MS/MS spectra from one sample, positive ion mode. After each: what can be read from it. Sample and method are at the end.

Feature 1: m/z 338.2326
338.231 578 [C19H32NO4+ (precursor)], 315.890 203, 193.926 48, 159.118 85 [C12H15+], 157.051 70, 144.103 50 [C7H14NO2+]
135.119 247, 107.086 70 [C8H11+], 101.061 52, 93.071 262 [C7H9+], 85.028 999 [C4H5O2+], 81.070 83 [C6H9+]
79.055 79 [C6H7+], 60.081 67 [C3H10N+]
Assignment: The ion is C19H32NO4+. Elutes at 3.6 min.

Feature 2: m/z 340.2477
340.248 394 [C19H34NO4+ (precursor)], 316.895 42, 123.118 60 [C9H15+], 95.086 69 [C7H11+], 85.028 999 [C4H5O2+], 81.071 177 [C6H9+]
60.081 142 [C3H10N+]
Assignment: Level 3: related to CAR 18:2, with -C6H12 (-84.0939 Da). 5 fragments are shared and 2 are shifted. Ion C19H34NO4+, neutral C19H33NO4. Suggests C6H12 fewer (shorter chain). The formula is firmer than the structure. Elutes at 3.8 min.

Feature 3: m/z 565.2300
512.202 111, 511.206 296 [C30H30F3O4+ (C2H2N2 lost)], 360.134 134, 359.124 929, 342.121 282, 341.113 999
313.122 376, 257.095 116, 231.115 126, 229.099 141, 207.112 589, 199.089 160
172.076 181, 164.096 151, 162.093 155 [C7H13FNO2+], 148.077 142 [C6H11FNO2+], 104.108 91 [C5H14NO+], 86.097 102 [C5H12N+]
Assignment: Best formula C32H31F3N2O4 as [M+H]+; not identified further. Elutes at 4.1 min.

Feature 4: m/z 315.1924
281.267 407, 279.233 57, 274.277 49, 256.164 86, 255.158 545, 196.141 268
195.138 999 [C12H19O2+], 137.098 56, 123.118 77 [C9H15+], 113.077 149, 109.102 167 [C8H13+], 95.086 86 [C7H11+]
85.029 246 [C4H5O2+], 84.960 58, 81.070 81 [C6H9+], 71.086 53 [C5H11+], 61.040 214, 57.071 173 [C4H9+]
Assignment: The ion is C18H28NaO3+. This ion alone may not settle the call. Elutes at 4.1 min.

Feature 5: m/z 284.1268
284.127 623 [C17H18NO3+ (precursor)], 227.086 48, 202.061 116, 201.055 999 [C12H9O3+ (C5H9N lost)], 173.062 56, 171.046 61
143.050 46, 136.049 44, 135.044 597 [C8H7O2+], 110.061 93 [C6H8NO+], 109.102 46, 81.071 43
67.055 47 [C5H7+]
Assignment: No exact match. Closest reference: Piperine, O=C(C=CC=Cc1ccc2c(c1)OCO2)N1CCCCC1 ([M+H]+ 286.1438), shifted by -2.0157 (-H2). (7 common, 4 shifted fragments) Formula C17H17NO3, [M+H]+. The link is tentative. Elutes at 4.8 min.

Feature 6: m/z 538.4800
538.485 405 [C33H64NO4+ (precursor)], 447.352 40, 264.272 115, 109.102 105 [C8H13+], 97.102 46 [C7H13+], 95.086 66 [C7H11+]
89.061 97, 85.028 999 [C4H5O2+], 83.086 62 [C6H11+], 81.071 109 [C6H9+], 71.086 88 [C5H11+], 69.071 84 [C5H9+]
60.082 97 [C3H10N+], 57.071 87 [C4H9+]
Assignment: The ion is C33H64NO4+. Likely class: Fatty Acyls. Elutes at 5.7 min.

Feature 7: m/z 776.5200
594.457 57, 593.464 119 [C34H67NaO4P+], 185.079 100, 184.073 999, 146.982 538 [C2H5NaO4P+], 86.096 403 [C5H12N+]
Assignment: The ion is C42H76NNaO8P+. Likely class: Glycerophospholipids. Elutes at 7.5 min.

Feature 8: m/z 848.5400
781.552 40, 780.549 69, 721.478 60, 598.487 51, 597.484 117, 575.505 40
184.073 743, 146.982 999 [C2H5NaO4P+], 125.000 40, 109.101 46 [C8H13+], 95.085 73 [C7H11+], 86.096 610 [C5H12N+]
83.086 40 [C6H11+], 81.070 74 [C6H9+], 71.086 45 [C5H11+], 67.054 57 [C5H7+], 57.070 44 [C4H9+]
Assignment: The ion is C45H80NNaO10P+. This ion alone may not settle the call. Elutes at 7.7 min.

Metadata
Source: Homo sapiens
MS platform: Q Exactive
Preparation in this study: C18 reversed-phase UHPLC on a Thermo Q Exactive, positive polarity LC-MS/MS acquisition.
Method: C18 RP-UHPLC, positive mode, Q Exactive
Material: blood plasma
Project: ONR HumanStudy
MassIVE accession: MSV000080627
